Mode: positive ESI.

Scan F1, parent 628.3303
strong (>30%): 70.0654 [C4H8N+] 155.0815 [C7H11N2O2+] 284.1234 415.2189 [C18H31N4O7+]
medium (5-30%): 72.0810 [C4H10N+] 86.0964 [C5H12N+] 102.0549 [C4H8NO2+] 127.0867 [C6H11N2O+] 132.1021 [C6H14NO2+] 141.1024 [C7H13N2O+] 159.0764 [C6H11N2O3+] 169.0971 [C8H13N2O2+] 186.1239 [C8H16N3O2+] 187.0715 197.1287 [C10H17N2O2+] 214.1186 [C9H16N3O3+] 243.1336 256.1288 285.1265 302.1336 416.2218
weak (<5%): 71.0687 141.0660 156.0852 244.1368 261.1440 318.1655 397.2083
Annotation?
Likely formula C27H45N7O10 ([M+H]+, ion C27H46N7O10+). Likely class: Carboxylic acids and derivatives. It comes off at 128 s.

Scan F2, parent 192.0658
strong (>30%): 146.0602 [C9H8NO+ (loss of CH2O2)]
medium (5-30%): 86.0965 110.0714 133.1015 147.0637 174.0552 [C10H8NO2+ (loss of H2O)]
weak (<5%): 58.0660 69.0702 84.0809 91.0542 105.0700 109.1025 133.0652 135.0442
What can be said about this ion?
Likely formula C10H9NO3 ([M+H]+, ion C10H10NO3+). Likely class: Indoles and derivatives. It comes off at 128 s.
Possible structures for C10H9NO3 [M+H]+ (probability): (2-oxo-2,3-dihydro-1H-indol-3-yl)acetic acid, O=C(O)CC1C(O)=Nc2ccccc21 21%; 5-hydroxyindole-3-acetic acid, O=C(O)Cc1c[nH]c2ccc(O)cc12 6%; not listed 73%

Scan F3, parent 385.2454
strong (>30%): 70.0654 [C4H8N+] 86.0965 [C5H12N+] 215.1391 [C10H19N2O3+ (loss of C8H14N2O2)] 229.1546 [C11H21N2O3+ (loss of C7H12N2O2)]
medium (5-30%): 72.0810 [C4H10N+] 120.0809 [C8H10N+] 129.1024 [C6H13N2O+] 136.0759 [C8H10NO+] 143.1181 [C7H15N2O+] 177.1024 [C10H13N2O+] 182.0815 [C9H12NO3+] 216.1425 230.1579
weak (<5%): 71.0687 75.0554 84.0445 84.0808 110.0714 116.0707 157.0972 165.0547 [C9H9O3+] 169.1336 171.1129 183.1494 185.1653 205.0974
What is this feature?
Likely formula C18H32N4O5 ([M+H]+, ion C18H33N4O5+). It comes off at 131 s.

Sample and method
Organism: Mus musculus
Acquired on: Q-Exactive
Preparation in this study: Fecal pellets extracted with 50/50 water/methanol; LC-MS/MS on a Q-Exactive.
Treatment: room air control
Latitude and longitude as deposited: 32.84 N, 117.26 W
Medium: high-fat diet
Setting: On counter
Cage: 3
Time: collection 13
Dose: 8 weeks
Genotype: LDLR knockout
Extract: 50/50 water/methanol
Material: feces
Dataset: Mouse Fecal Metabolites
